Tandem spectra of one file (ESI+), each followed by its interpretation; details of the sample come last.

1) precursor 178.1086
very strong, 60-100%: 178.109 [C8H12N5+ (precursor)] / 161.082 [C8H9N4+ (NH3 lost)] / 137.082 [C6H9N4+ (C2H3N lost)]
strong, 25-60%: 95.060 [C5H7N2+ (C3H5N3 lost)]
medium, 5-25%: 151.098 [C7H11N4+ (HCN lost)] / 136.087 [C7H10N3+ (CH2N2 lost)] / 135.066 [C6H7N4+ (C2H5N lost)] / 122.071 [C6H8N3+ (C2H4N2 lost)] / 121.064 / 120.056 [C6H6N3+ (C2H6N2 lost)] / 110.071 [C5H8N3+ (C3H4N2 lost)] / 96.056 [C4H6N3+ (C4H6N2 lost)]
weak, 0-5%: 124.087 [C6H10N3+ (C2H2N2 lost)] / 109.076 [C6H9N2+ (C2H3N3 lost)]
-> The ion is C8H12N5+. (p = 1.00). Observed at 673 s.

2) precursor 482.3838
very strong, 60-100%: 170.118 [C9H16NO2+]
strong, 25-60%: 482.385 [C28H52NO5+ (precursor)] / 107.086 [C8H11+]
medium, 5-25%: 188.128 [C9H18NO3+] / 153.091 [C9H13O2+] / 152.107 [C9H14NO+] / 142.123 [C8H16NO+] / 135.080 [C9H11O+] / 125.096 [C8H13O+] / 124.112 [C8H14N+] / 109.101 [C8H13+] / 97.101 [C7H13+] / 83.086 [C6H11+] / 81.070 [C6H9+] / 79.054 [C6H7+]
weak, 0-5%: 95.086 [C7H11+]
-> The ion is C28H52NO5+. This ion alone may not settle the call. (p = 0.95). Observed at 673 s.

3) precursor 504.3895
very strong, 60-100%: 313.274 [C19H37O3+ (C8H17NO4 lost)]
strong, 25-60%: 469.352 [C27H49O6+ (H2O + NH3 lost)] / 231.123 [C11H19O5+] / 213.112 [C11H17O4+] / 175.097 [C8H15O4+] / 83.086 [C6H11+]
medium, 5-25%: 157.087 [C8H13O3+] / 111.081 [C7H11O+] / 109.101 [C8H13+] / 97.102 [C7H13+] / 95.086 [C7H11+] / 85.101 [C6H13+] / 81.070 [C6H9+]
weak, 0-5%: 257.249 [C16H33O2+] / 165.128 [C11H17O+] / 139.075 [C8H11O2+]
-> Likely formula C27H50O7 ([M+NH4]+, ion C27H54NO7+). Likely class: Glycerolipids. (p = 0.96). Observed at 674 s.

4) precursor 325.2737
very strong, 60-100%: 195.175 [C13H23O+ (C7H14O2 lost)]
strong, 25-60%: 293.247 [C19H33O2+ (CH4O lost)] / 99.081 [C6H11O+] / 95.086 [C7H11+] / 81.070 [C6H9+]
medium, 5-25%: 275.237 [C19H31O+ (CH6O2 lost)] / 257.227 [C19H29+ (CH8O3 lost)] / 177.164 [C13H21+ (C7H16O3 lost)] / 167.143 [C11H19O+ (C9H18O2 lost)] / 141.127 [C9H17O+ (C11H20O2 lost)] / 137.132 [C10H17+ (C10H20O3 lost)] / 135.117 [C10H15+ (C10H22O3 lost)] / 123.117 [C9H15+] / 121.101 / 109.101 [C8H13+] / 107.086 [C8H11+] / 93.070 [C7H9+] / 83.086 [C6H11+] / 79.055 [C6H7+]
weak, 0-5%: 151.149 [C11H19+ (C9H18O3 lost)] / 149.133 [C11H17+ (C9H20O3 lost)] / 97.065 [C6H9O+]
-> The ion is C20H37O3+. (p = 0.99). Observed at 675 s.

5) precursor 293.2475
very strong, 60-100%: 121.101 / 95.086 [C7H11+ (C12H22O2 lost)] / 93.070 [C7H9+] / 81.070 [C6H9+]
strong, 25-60%: 293.247 [C19H33O2+ (precursor)] / 261.222 [C18H29O+ (CH4O lost)] / 243.211 [C18H27+ (CH6O2 lost)] / 219.211 [C16H27+ (C3H6O2 lost)] / 163.112 [C11H15O+ (C8H18O lost)] / 149.096 [C10H13O+ (C9H20O lost)] / 145.101 [C11H13+ (C8H20O2 lost)] / 135.117 [C10H15+ (C9H18O2 lost)] / 131.086 [C10H11+ (C9H22O2 lost)] / 109.101 [C8H13+ (C11H20O2 lost)] / 107.086 [C8H11+ (C11H22O2 lost)]
medium, 5-25%: 233.227 [C17H29+ (C2H4O2 lost)] / 195.139 [C12H19O2+ (C7H14 lost)] / 177.164 [C13H21+ (C6H12O2 lost)] / 177.129 / 173.132 / 165.165 [C12H21+ (C7H12O2 lost)] / 163.149 [C12H19+ (C7H14O2 lost)] / 159.117 [C12H15+ (C7H18O2 lost)] / 149.133 [C11H17+ (C8H16O2 lost)] / 147.117 [C11H15+ (C8H18O2 lost)] / 137.133 [C10H17+ (C9H16O2 lost)] / 135.081 [C9H11O+ (C10H22O lost)] / 133.102 [C10H13+ (C9H20O2 lost)] / 127.076 [C7H11O2+ (C12H22 lost)] / 123.117 [C9H15+ (C10H18O2 lost)] / 119.086 [C9H11+ (C10H22O2 lost)] / 105.070 [C8H9+ (C11H24O2 lost)] / 91.055 [C7H7+] / 85.065 [C5H9O+] / 83.086 [C6H11+] / 79.055 [C6H7+]
-> The ion is C19H33O2+. Likely class: Fatty Acyls. (p = 1.00) Co-elutes with scan 4, which gives this ion as a fragment: possibly formed in the source. Observed at 676 s.

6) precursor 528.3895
very strong, 60-100%: 493.353 [C29H49O6+ (H2O + NH3 lost)] / 309.242 [C19H33O3+] / 259.154 [C13H23O5+]
strong, 25-60%: 203.128 [C10H19O4+] / 125.096 [C8H13O+] / 107.086 [C8H11+] / 97.101 [C7H13+] / 95.086 [C7H11+] / 81.070 [C6H9+]
medium, 5-25%: 318.332 / 307.226 [C19H31O3+] / 293.210 / 275.200 [C18H27O2+] / 235.205 / 227.129 [C12H19O4+] / 217.195 [C16H25+] / 189.112 [C9H17O4+] / 171.102 [C9H15O3+] / 161.132 [C12H17+] / 159.117 [C12H15+] / 153.091 [C9H13O2+] / 149.133 [C11H17+] / 147.117 [C11H15+] / 139.113 [C9H15O+] / 135.117 [C10H15+] / 135.081 [C9H11O+] / 133.101 [C10H13+] / 123.117 [C9H15+] / 121.101 / 119.086 [C9H11+] / 109.101 [C8H13+] / 105.070 [C8H9+] / 93.070 [C7H9+] / 91.054 [C7H7+] / 83.086 [C6H11+] / 79.055 [C6H7+]
-> Likely formula C29H50O7 ([M+NH4]+, ion C29H54NO7+). (p = 0.98). Observed at 676 s.
Structure candidates for C29H50O7 [M+NH4]+, most likely first: CCCC=CCC=CCCCCCCCC(=O)OC(CO)COC(=O)CCCCCCCC(=O)OC (in silico): 10%; CCCC=CCC=CCCCCCCCC(=O)OCC(CO)OC(=O)CCCCCCCC(=O)OC (in silico): 3%; none of these: 87%

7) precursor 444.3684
very strong, 60-100%: 271.227 [C16H31O3+ (C9H19NO2 lost)]
strong, 25-60%: 95.086 [C7H11+]
medium, 5-25%: 395.317 [C24H43O4+ (CH7NO lost)] / 377.305 [C24H41O3+ (CH9NO2 lost)] / 318.351 / 318.318 / 253.216 [C16H29O2+ (C9H21NO3 lost)] / 235.206 [C16H27O+] / 217.195 [C16H25+] / 207.211 [C15H27+] / 165.128 [C11H17O+] / 161.133 [C12H17+] / 157.122 [C9H17O2+] / 153.127 [C10H17O+] / 151.149 [C11H19+] / 147.116 [C11H15+] / 137.132 [C10H17+] / 135.117 [C10H15+] / 133.101 [C10H13+] / 127.112 [C8H15O+] / 125.096 [C8H13O+] / 123.117 [C9H15+] / 121.101 / 119.085 [C9H11+] / 111.117 [C8H15+] / 109.101 [C8H13+] / 107.086 [C8H11+] / 99.080 [C6H11O+] / 97.101 [C7H13+] / 93.070 [C7H9+] / 85.101 [C6H13+] / 83.086 [C6H11+] / 81.070 [C6H9+]
weak, 0-5%: 225.220 / 143.107 [C8H15O2+] / 113.096 [C7H13O+]
-> Likely formula C25H46O5 ([M+NH4]+, ion C25H50NO5+). (p = 0.96). Observed at 681 s.

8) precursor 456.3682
very strong, 60-100%: 127.112 [C8H15O+] / 109.101 [C8H13+]
strong, 25-60%: 217.195 [C16H25+] / 173.117 [C9H17O3+] / 155.107 [C9H15O2+]
medium, 5-25%: 407.315 [C25H43O4+ (CH7NO lost)] / 389.304 [C25H41O3+ (CH9NO2 lost)] / 318.316 [C22H40N+ (C4H10O5 lost)] / 279.232 [C18H31O2+ (C8H19NO3 lost)] / 267.231 [C17H31O2+ (C9H19NO3 lost)] / 235.205 [C16H27O+] / 161.132 [C12H17+] / 151.148 [C11H19+] / 147.117 [C11H15+] / 139.112 [C9H15O+] / 137.096 [C9H13O+] / 135.117 [C10H15+] / 133.101 [C10H13+] / 123.117 [C9H15+] / 121.101 / 119.086 [C9H11+] / 111.117 [C8H15+] / 107.086 [C8H11+] / 97.101 [C7H13+] / 95.085 [C7H11+] / 83.086 [C6H11+] / 81.070 [C6H9+]
weak, 0-5%: 175.148 [C13H19+] / 143.106 [C8H15O2+] / 137.133 [C10H17+]
-> The ion is C26H50NO5+. (p = 0.99). Observed at 682 s.

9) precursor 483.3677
very strong, 60-100%: 483.368 [C28H51O6+ (precursor)] / 125.096 [C8H13O+] / 97.101 [C7H13+]
strong, 25-60%: 227.128 [C12H19O4+] / 189.112 [C9H17O4+] / 95.086 [C7H11+] / 83.086 [C6H11+] / 81.070 [C6H9+]
medium, 5-25%: 171.102 [C9H15O3+] / 143.107 [C8H15O2+] / 135.081 [C9H11O+] / 123.117 [C9H15+] / 109.101 [C8H13+] / 107.085 [C8H11+] / 85.101 [C6H13+] / 79.054 [C6H7+]
weak, 0-5%: 239.237 [C16H31O+] / 153.091 [C9H13O2+] / 137.132 [C10H17+] / 93.070 [C7H9+] / 91.890
-> Best ion formula, uncertain: C28H51O6+. This ion alone may not settle the call. (p = 0.88). Observed at 683 s.

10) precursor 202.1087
very strong, 60-100%: 161.082 [C8H9N4+ (C2H3N lost)]
strong, 25-60%: 202.109 [C10H12N5+ (precursor)]
medium, 5-25%: 179.093 / 175.098 [C9H11N4+ (HCN lost)] / 162.090 / 134.071 [C7H8N3+ (C3H4N2 lost)] / 120.056 [C6H6N3+ (C4H6N2 lost)] / 93.045 [C5H5N2+ (C5H7N3 lost)] / 79.029 [C4H3N2+ (C6H9N3 lost)]
weak, 0-5%: 121.064
-> The ion is C10H12N5+. (p = 0.99). Observed at 685 s.

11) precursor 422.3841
very strong, 60-100%: 85.101 [C6H13+]
strong, 25-60%: 103.075 [C5H11O2+]
medium, 5-25%: 405.358 [C23H49O5+ (NH3 lost)] / 318.367 / 318.334 / 271.264 / 227.237 [C15H31O+ (C8H21NO4 lost)] / 169.195 [C12H25+] / 161.117 [C8H17O3+] / 127.112 [C8H15O+] / 117.090 [C6H13O2+] / 111.117 [C8H15+] / 101.060 [C5H9O2+] / 99.117 [C7H15+] / 97.101 [C7H13+] / 89.060 / 87.081 [C5H11O+] / 83.086 [C6H11+]
-> Likely formula C23H48O5 ([M+NH4]+, ion C23H52NO5+). Likely class: Organooxygen compounds. (p = 0.92). Observed at 686 s.
Structure candidates for C23H48O5 [M+NH4]+, most likely first: CCCCCCCCCCCCOCCOCC(C)OCC(C)OCC(C)O (in silico): 17%; none of these: 83%

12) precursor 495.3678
very strong, 60-100%: 495.369 [C29H51O6+ (precursor)] / 125.096 [C8H13O+] / 97.101 [C7H13+]
strong, 25-60%: 203.128 [C10H19O4+] / 107.086 [C8H11+] / 83.086 [C6H11+] / 81.070 [C6H9+]
medium, 5-25%: 418.145 / 380.740 / 237.222 [C16H29O+] / 168.065 / 157.123 [C9H17O2+] / 153.091 [C9H13O2+] / 135.117 [C10H15+] / 135.080 [C9H11O+] / 123.117 [C9H15+] / 121.101 / 111.081 [C7H11O+] / 109.101 [C8H13+] / 95.086 [C7H11+] / 93.070 [C7H9+] / 79.054 [C6H7+]
weak, 0-5%: 172.090 / 136.901
-> Precursor ion composition C29H51O6+; no structure assigned. Observed at 690 s.

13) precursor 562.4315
very strong, 60-100%: 527.395 [C30H55O7+ (H2O + NH3 lost)] / 313.274 [C19H37O3+] / 289.165 [C14H25O6+]
strong, 25-60%: 173.117 [C9H17O3+] / 155.107 [C9H15O2+] / 109.101 [C8H13+]
medium, 5-25%: 271.155 [C14H23O5+] / 239.238 [C16H31O+] / 215.129 [C11H19O4+] / 183.102 [C10H15O3+] / 165.091 [C10H13O2+] / 147.081 [C10H11O+] / 137.096 [C9H13O+] / 119.086 [C9H11+] / 95.086 [C7H11+] / 85.102 [C6H13+] / 83.086 [C6H11+] / 81.070 [C6H9+]
weak, 0-5%: 209.154 [C13H21O2+] / 97.102 [C7H13+]
-> Likely formula C30H56O8 ([M+NH4]+, ion C30H60NO8+). (p = 0.99). Observed at 693 s.

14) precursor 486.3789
very strong, 60-100%: 203.128 [C10H19O4+]
strong, 25-60%: 235.206 [C16H27O+] / 217.195 [C16H25+]
medium, 5-25%: 267.233 [C17H31O2+] / 251.202 / 193.195 [C14H25+] / 185.117 [C10H17O3+] / 175.148 [C13H19+] / 161.132 [C12H17+] / 153.091 [C9H13O2+] / 151.148 [C11H19+] / 149.132 [C11H17+] / 147.117 [C11H15+] / 139.112 [C9H15O+] / 135.117 [C10H15+] / 135.080 [C9H11O+] / 133.101 [C10H13+] / 125.096 [C8H13O+] / 123.117 [C9H15+] / 121.101 / 119.086 [C9H11+] / 113.096 [C7H13O+] / 111.081 [C7H11O+] / 109.101 [C8H13+] / 107.085 [C8H11+] / 105.070 [C8H9+] / 97.101 [C7H13+] / 95.086 [C7H11+] / 93.070 [C7H9+] / 83.086 [C6H11+] / 81.070 [C6H9+] / 79.054 [C6H7+]
weak, 0-5%: 318.360 / 318.322 / 165.127 [C11H17O+] / 111.117 [C8H15+]
-> The ion is C27H52NO6+. (p = 1.00). Observed at 694 s.

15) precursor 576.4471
very strong, 60-100%: 541.411 [C31H57O7+ (H2O + NH3 lost)] / 313.274 [C19H37O3+] / 133.101 [C10H13+]
strong, 25-60%: 303.180 [C15H27O6+] / 285.170 [C15H25O5+] / 211.133 [C12H19O3+] / 179.107 [C11H15O2+] / 161.096 [C11H13O+] / 151.112 [C10H15O+] / 109.101 [C8H13+]
medium, 5-25%: 523.400 [C31H55O6+ (2 H2O + NH3 lost)] / 318.364 / 318.328 / 271.154 [C14H23O5+] / 253.144 [C14H21O4+] / 229.144 [C12H21O4+] / 215.128 [C11H19O4+] / 197.117 [C11H17O3+] / 183.138 [C11H19O2+] / 173.117 [C9H17O3+] / 155.107 [C9H15O2+] / 143.085 [C11H11+] / 123.116 [C9H15+] / 119.085 [C9H11+] / 107.086 [C8H11+] / 105.070 [C8H9+] / 95.086 [C7H11+] / 93.070 [C7H9+] / 91.054 [C7H7+] / 85.101 [C6H13+] / 83.086 [C6H11+] / 81.070 [C6H9+]
weak, 0-5%: 467.371 / 117.070 [C9H9+]
-> Likely formula C31H58O8 ([M+NH4]+, ion C31H62NO8+). (p = 0.99). Observed at 695 s.

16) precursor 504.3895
very strong, 60-100%: 469.353 [C27H49O6+ (H2O + NH3 lost)] / 313.274 [C19H37O3+ (C8H17NO4 lost)]
strong, 25-60%: 231.123 [C11H19O5+] / 143.070 [C7H11O3+] / 111.081 [C7H11O+]
medium, 5-25%: 199.097 [C10H15O4+] / 175.097 [C8H15O4+] / 157.086 [C8H13O3+] / 125.060 [C7H9O2+] / 109.101 [C8H13+] / 97.101 [C7H13+] / 97.065 [C6H9O+] / 95.086 [C7H11+] / 85.101 [C6H13+] / 83.086 [C6H11+] / 81.070 [C6H9+] / 79.054 [C6H7+]
weak, 0-5%: 129.091 [C7H13O2+] / 123.117 [C9H15+]
-> Likely formula C27H50O7 ([M+NH4]+, ion C27H54NO7+). Likely class: Glycerolipids. (p = 1.00). Observed at 696 s.

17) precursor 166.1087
very strong, 60-100%: 125.082 [C5H9N4+ (C2H3N lost)]
strong, 25-60%: 166.109 [C7H12N5+ (precursor)]
medium, 5-25%: 149.082 [C7H9N4+ (NH3 lost)]
-> The ion is C7H12N5+. (p = 1.00). Observed at 696 s.

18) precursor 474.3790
very strong, 60-100%: 271.227 [C16H31O3+] / 235.206 [C16H27O+] / 217.195 [C16H25+] / 95.086 [C7H11+]
strong, 25-60%: 285.242 [C17H33O3+ (C9H19NO3 lost)] / 253.216 [C16H29O2+] / 189.112 [C9H17O4+] / 109.101 [C8H13+] / 97.101 [C7H13+] / 83.086 [C6H11+] / 81.070 [C6H9+]
medium, 5-25%: 267.233 [C17H31O2+] / 175.149 [C13H19+] / 173.117 [C9H17O3+] / 165.127 [C11H17O+] / 161.133 [C12H17+] / 159.102 [C8H15O3+] / 151.149 [C11H19+] / 151.112 [C10H15O+] / 147.117 [C11H15+] / 141.091 [C8H13O2+] / 139.112 [C9H15O+] / 139.076 [C8H11O2+] / 137.096 [C9H13O+] / 135.117 [C10H15+] / 133.101 [C10H13+] / 127.112 [C8H15O+] / 125.096 [C8H13O+] / 123.117 [C9H15+] / 121.101 / 119.086 [C9H11+] / 113.097 [C7H13O+] / 111.117 [C8H15+] / 111.081 [C7H11O+] / 97.065 [C6H9O+] / 85.102 [C6H13+]
-> The ion is C26H52NO6+. (p = 0.97). Observed at 697 s.

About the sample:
Instrument: Q Exactive
Preparation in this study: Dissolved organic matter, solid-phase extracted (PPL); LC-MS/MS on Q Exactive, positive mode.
Method: Q Exactive, positive mode, MS2
Material: dissolved organic matter
Project: DOM Interlab-LCMS Lab1
